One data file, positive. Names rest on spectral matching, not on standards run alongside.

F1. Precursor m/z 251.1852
251.186 174 C12H27O5+ precursor
229.002 41
175.133 147 C9H19O3+ loss of C3H8O2
117.091 999 C6H13O2+ loss of C6H14O3
99.080 70 C6H11O+ loss of C6H16O4
Annotation: Ion C12H27O5+, likely [M+H]+ of C12H26O5; structure open. tR 435 s.
Ranked candidates for C12H26O5 [M+H]+: CC(O)COCC(C)OC(C)COCC(C)O 0.29 | Tetrapropylene glycol, CC(O)COC(C)COC(C)COC(C)CO 0.18 | CC(O)COC(C)COCC(C)OCC(C)O 0.17 | 1-[2-[2-(2-hydroxypropoxy)propoxy]propoxy]propan-2-ol, CC(O)COCC(C)OCC(C)OCC(C)O 0.09 | 3-[3-[3-(3-hydroxypropoxy)propoxy]propoxy]propan-1-ol, OCCCOCCCOCCCOCCCO 0.09 | other 0.18

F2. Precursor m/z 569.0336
285.020 628
156.011 999
108.044 226 C6H6NO+
92.049 91 C6H6N+
Annotation: Composition C20H19Cl2N8O4S2+; not identified further. Class: Benzene and substituted derivatives. tR 485 s.

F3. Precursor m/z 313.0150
313.015 568 C11H10ClN4O3S+ precursor
247.038 44 C11H8ClN4O+ loss of H2O2S
184.006 999 C7H6NO3S+ loss of C4H4ClN3
148.050 250 C7H6N3O+ loss of C4H4ClNO2S
138.055 112 C7H8NO2+ loss of C4H2ClN3OS
136.039 266 C7H6NO2+ loss of C4H4ClN3OS
130.017 120 C4H5ClN3+ loss of C7H5NO3S
120.044 216 C7H6NO+ loss of C4H4ClN3O2S
108.044 65 C6H6NO+
93.033 129 C6H5O+
Annotation: Ion C11H10ClN4O3S+, likely [M+H]+ of C11H9ClN4O3S; structure open. Class: Benzene and substituted derivatives. tR 476 s.
Ranked candidates for C11H9ClN4O3S [M+H]+: N-[4-[(6-chloropyridazin-3-yl)sulfamoyl]phenyl]formamide, O=CNc1ccc(S(=O)(=O)Nc2ccc(Cl)nn2)cc1 (in silico) 0.23 | other 0.77

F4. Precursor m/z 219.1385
219.139 520 C14H19O2+ precursor
203.143 241
191.107 66 C12H15O2+ loss of C2H4
177.091 999 C11H13O2+ loss of C3H6
164.083 253 C10H12O2+•
163.075 166 C10H11O2+ loss of C4H8
149.096 50 C10H13O+ loss of C4H6O
135.044 41 C8H7O2+ loss of C6H12
121.065 55 C8H9O+ loss of C6H10O
Annotation: Composition C14H19O2+; not identified further. tR 477 s.
Ranked candidates for C14H18O2 [M+H]+: 2,2,7,7-tetramethyl-3,6-dihydrofuro[3,2-g][1]benzofuran, CC1(C)Cc2ccc3c(c2O1)OC(C)(C)C3 0.12 | 3,8-dimethyl-2,3,4,7,8,9-hexahydropyrano[2,3-g]chromene, CC1COc2cc3c(cc2C1)OCC(C)C3 0.05 | 2,2-dimethyl-7-(2-methylprop-2-enoxy)-3H-1-benzofuran, C=C(C)COc1cccc2c1OC(C)(C)C2 0.04 | other 0.79

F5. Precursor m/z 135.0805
135.081 104 C9H11O+ precursor
109.065 92 C7H9O+ loss of C2H2
107.086 999 C8H11+ loss of CO
105.070 140 C8H9+ loss of CH2O
93.070 120 C7H9+ loss of C2H2O
91.054 133 C7H7+ loss of C2H4O
79.054 98 C6H7+ loss of C3H4O
Annotation: Composition C9H11O+; not identified further. Class: Benzene and substituted derivatives. tR 473 s.

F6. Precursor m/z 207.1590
151.096 90 C6H15O4+ loss of C4H8
133.086 148 C6H13O3+ loss of C4H10O
101.096 132 C6H13O+ loss of C4H10O3
89.060 999 C4H9O2+ loss of C6H14O2
83.086 55 C6H11+ loss of C4H12O4
Annotation: Composition C10H23O4+; not identified further. Class: Organooxygen compounds. tR 474 s.

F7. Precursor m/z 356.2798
356.280 999 C20H38NO4+ precursor
343.112 10
309.898 15
217.142 16 C11H21O4+ loss of C9H17N
140.143 110 C9H18N+
123.117 187 C9H15+
95.086 10 C7H11+
86.096 11 C5H12N+
84.081 51 C5H10N+
81.070 67 C6H9+
Annotation: Composition C20H38NO4+; not identified further. tR 481 s.

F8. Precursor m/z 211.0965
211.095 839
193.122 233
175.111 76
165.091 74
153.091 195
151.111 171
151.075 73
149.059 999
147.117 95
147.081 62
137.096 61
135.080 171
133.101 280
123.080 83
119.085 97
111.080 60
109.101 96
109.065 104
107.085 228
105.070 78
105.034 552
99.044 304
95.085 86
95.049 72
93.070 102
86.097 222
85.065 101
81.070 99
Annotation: No annotation. tR 442 s.

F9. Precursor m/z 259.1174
259.114 381
235.914 130
235.871 113
225.886 156
217.957 130
216.978 82
213.007 127
207.875 74
194.941 294
173.081 109 C8H13O4+ loss of C4H6O2
159.117 81
155.070 672 C8H11O3+ loss of C4H8O3
145.101 66 C11H13+ loss of CH6O6
109.958 71
107.086 107 C8H11+ loss of C4H8O6
107.006 57
93.070 94 C7H9+ loss of C5H10O6
87.044 999 C4H7O2+ loss of C8H12O4
Annotation: Composition C12H19O6+; not identified further. Another ion of the same compound would help confirm this. tR 467 s.

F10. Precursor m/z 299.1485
165.076 118 C6H13O5+ loss of C9H10O
147.065 238 C6H11O4+ loss of C9H12O2
135.080 999 C9H11O+ loss of C6H12O5
129.055 454 C6H9O3+ loss of C9H14O3
119.086 62 C9H11+ loss of C6H12O6
111.044 273 C6H7O2+ loss of C9H16O4
107.085 590 C8H11+ loss of C7H12O6
103.039 73 C4H7O3+ loss of C11H16O3
99.044 72 C5H7O2+
87.044 70 C4H7O2+
85.028 213 C4H5O2+
83.049 269 C5H7O+
Annotation: Ion C15H23O6+, likely [M+H]+ of C15H22O6; structure open. tR 471 s.
Ranked candidates for C15H22O6 [M+H]+: Cc1ccc(C2OCC(O)C(C(O)C(O)CO)O2)cc1C 0.15 | Cc1ccc(C2OC(CO)C(O)C(C(O)CO)O2)cc1C 0.08 | Cc1ccc(C2OCC(O)C(C(O)C(O)CO)O2)c(C)c1 0.06 | other 0.71

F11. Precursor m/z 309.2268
251.210 84
211.097 144
206.152 45
184.169 48
175.133 186 C9H19O3+ loss of C6H14O3
117.091 999 C6H13O2+ loss of C9H20O4
99.080 82 C6H11O+
Annotation: Ion C15H33O6+, likely [M+H]+ of C15H32O6; structure open. Class: Organooxygen compounds. tR 463 s.
Ranked candidates for C15H32O6 [M+H]+: PPG (5), CC(O)COC(C)COC(C)COC(C)COC(C)CO 0.20 | OCCCOCCCOCCCOCCCOCCCO 0.10 | CC(O)COCC(C)OC(C)COCC(C)OC(C)CO 0.08 | CC(O)COC(C)COCC(C)OCC(C)OCC(C)O 0.05 | CC(O)COCC(C)OCC(C)OCC(C)OCC(C)O (in silico) 0.03 | other 0.54

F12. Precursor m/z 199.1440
199.144 49 C10H19N2O2+ precursor
173.117 838
172.133 436 C9H18NO2+ loss of HCN
155.107 344 C9H15O2+ loss of CH4N2
137.096 71 C9H13O+ loss of CH6N2O
119.086 74 C9H11+ loss of CH8N2O2
109.101 999 C8H13+ loss of C2H6N2O2
95.085 44 C7H11+ loss of C3H8N2O2
Annotation: Composition C10H19N2O2+; not identified further. tR 451 s.

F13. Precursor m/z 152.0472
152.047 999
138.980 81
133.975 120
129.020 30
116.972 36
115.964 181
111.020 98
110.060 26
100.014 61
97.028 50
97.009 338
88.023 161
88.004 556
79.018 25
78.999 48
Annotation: Unknown. tR 439 s.

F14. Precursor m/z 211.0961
211.095 999 C11H15O4+ precursor
193.123 213
193.086 68 C11H13O3+ loss of H2O
175.112 171
165.091 87 C10H13O2+ loss of CH2O2
153.091 201 C9H13O2+ loss of C2H2O2
151.112 89
151.074 84 C9H11O2+ loss of C2H4O2
149.060 969 C9H9O2+ loss of C2H6O2
147.080 84 C10H11O+ loss of CH2O2 + H2O
135.117 83
135.081 104 C9H11O+ loss of C2H4O3
133.101 246 C10H13+ loss of CH2O4
123.080 169 C8H11O+ loss of C3H4O3
119.085 83 C9H11+ loss of C2H4O4
109.101 180 C8H13+ loss of C3H2O4
109.065 249 C7H9O+ loss of C4H6O3
107.085 84 C8H11+ loss of C3H4O4
105.070 93 C8H9+ loss of C3H6O4
105.033 561 C7H5O+ loss of C4H10O3
99.044 295 C5H7O2+ loss of C6H8O2
95.085 273 C7H11+ loss of C4H4O4
95.049 66 C6H7O+ loss of C5H8O3
93.070 89 C7H9+ loss of C4H6O4
86.096 96
85.065 181 C5H9O+ loss of C6H6O3
81.070 73 C6H9+ loss of C5H6O4
80.948 68
Annotation: Composition C11H15O4+; not identified further. Class: Benzene and substituted derivatives. tR 436 s.

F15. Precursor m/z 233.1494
233.150 336 C10H21N2O4+ precursor
215.139 561 C10H19N2O3+ loss of H2O
212.951 408
197.128 108 C10H17N2O2+ loss of 2 H2O
194.941 502
184.956 84
172.133 687 C9H18NO2+ loss of CH3NO2
169.134 150 C9H17N2O+ loss of CH2O2 + H2O
166.946 80
144.138 276 C8H18NO+ loss of C2H3NO3
126.128 357 C8H16N+ loss of C2H5NO4
113.096 315 C7H13O+ loss of C3H8N2O3
109.101 207 C8H13+ loss of C2H8N2O4
103.050 65 C3H7N2O2+ loss of C7H14O2
101.035 999 C3H5N2O2+ loss of C7H16O2
95.085 92 C7H11+ loss of C3H10N2O4
85.101 351 C6H13+ loss of C4H8N2O4
85.040 525 C3H5N2O+ loss of C7H16O3
Annotation: Ion C10H21N2O4+, likely [M+H]+ of C10H20N2O4; structure open. tR 459 s.

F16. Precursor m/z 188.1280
170.117 999 C9H16NO2+ loss of H2O
153.091 183 C9H13O2+ loss of H2O + NH3
152.107 102 C9H14NO+ loss of 2 H2O
142.123 198 C8H16NO+ loss of CH2O2
135.080 261 C9H11O+ loss of 2 H2O + NH3
125.096 367 C8H13O+ loss of CH5NO2
124.112 136 C8H14N+ loss of CH2O2 + H2O
107.085 320 C8H11+ loss of CH7NO3
97.101 259 C7H13+ loss of C2H5NO3
93.070 44 C7H9+ loss of C2H9NO3
83.086 109 C6H11+ loss of C3H7NO3
79.054 77 C6H7+ loss of C3H11NO3
Annotation: Ion C9H18NO3+, likely [M+H]+ of C9H17NO3; structure open. Class: Fatty Acyls. tR 433 s.
Ranked candidates for C9H17NO3 [M+H]+: 9-amino-9-oxononanoic acid, NC(=O)CCCCCCCC(=O)O 0.33 | 8-amino-7-oxononanoic acid, CC(N)C(=O)CCCCCC(=O)O 0.07 | 8-amino-2-methyl-8-oxooctanoic acid, CC(CCCCCC(N)=O)C(=O)O 0.05 | other 0.55

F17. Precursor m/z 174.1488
174.149 55 C9H20NO2+ precursor
157.122 41 C9H17O2+ loss of NH3
156.138 230 C9H18NO+ loss of H2O
148.977 127
139.112 999 C9H15O+ loss of H2O + NH3
130.966 54
130.039 63
121.101 709 C9H13+ loss of 2 H2O + NH3
114.128 64 C7H16N+ loss of C2H4O2
114.091 42 C6H12NO+ loss of C3H8O
111.117 220 C8H15+ loss of CH5NO2
100.076 149 C5H10NO+ loss of C4H10O
97.101 499 C7H13+ loss of C2H7NO2
97.065 261 C6H9O+ loss of C3H11NO
95.085 206 C7H11+ loss of C2H9NO2
93.070 369 C7H9+ loss of C2H11NO2
86.060 109 C4H8NO+ loss of C5H12O
83.049 138 C5H7O+ loss of C4H13NO
81.070 405 C6H9+ loss of C3H11NO2
79.054 102 C6H7+ loss of C3H13NO2
Annotation: Composition C9H20NO2+; not identified further. Class: Fatty Acyls. tR 434 s.

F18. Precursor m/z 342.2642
342.264 999 C19H36NO4+ precursor
301.073 11
271.031 51
203.127 12 C10H19O4+ loss of C9H17N
156.011 75
140.143 140 C9H18N+
123.117 214 C9H15+
115.075 9 C6H11O2+
95.086 11 C7H11+
84.081 52 C5H10N+
81.070 70 C6H9+
Annotation: Composition C19H36NO4+; not identified further. Class: Fatty Acyls. tR 448 s.

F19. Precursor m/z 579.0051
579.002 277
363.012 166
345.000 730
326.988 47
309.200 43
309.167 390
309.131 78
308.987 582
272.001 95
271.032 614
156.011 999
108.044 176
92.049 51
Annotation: Unknown. tR 456 s.

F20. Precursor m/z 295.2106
209.118 110
189.201 46
184.842 41
161.118 93 C8H17O3+ loss of C6H14O3
124.922 42
117.091 239 C6H13O2+ loss of C8H18O4
107.086 72 C8H11+ loss of C6H20O6
103.075 999 C5H11O2+ loss of C9H20O4
95.086 49 C7H11+
Annotation: Ion C14H31O6+, likely [M+H]+ of C14H30O6; structure open. Class: Organooxygen compounds. tR 442 s.
Ranked candidates for C14H30O6 [M+H]+: CC(O)COC(C)COC(C)COC(C)COCCO (in silico) 0.14 | CC(O)COCC(C)OCCOC(C)COCC(C)O 0.03 | other 0.83

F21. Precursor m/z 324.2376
221.181 193
220.178 111
219.174 66
117.091 136 C6H13O2+
115.075 999 C6H11O2+
97.065 222 C6H9O+
Annotation: Ion C15H34NO6+, likely [M+NH4]+ of C15H30O6; structure open. tR 473 s.

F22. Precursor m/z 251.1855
251.184 95 C12H27O5+ precursor
233.153 56
195.123 99 C8H19O5+ (piece *OCCOCCOCCOCCO)
177.112 41 C8H17O4+ (piece *CCOCCOCCOCCO)
145.122 96 C8H17O2+ (piece *CCOCCOCCCC)
133.086 268 C6H13O3+ (piece *CCOCCOCCO)
107.070 49 C4H11O3+ (piece *OCCOCCO)
101.096 121 C6H13O+ (piece *CCOCCCC)
89.060 999 C4H9O2+ (piece *CCOCCO)
Annotation: C12H26O5, seen as [M+H]+. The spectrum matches Tetraethyleneglycol monobutyl ether, C(C)CCOCCOCCOCCOCCO (MSI level 2). tR 481 s.
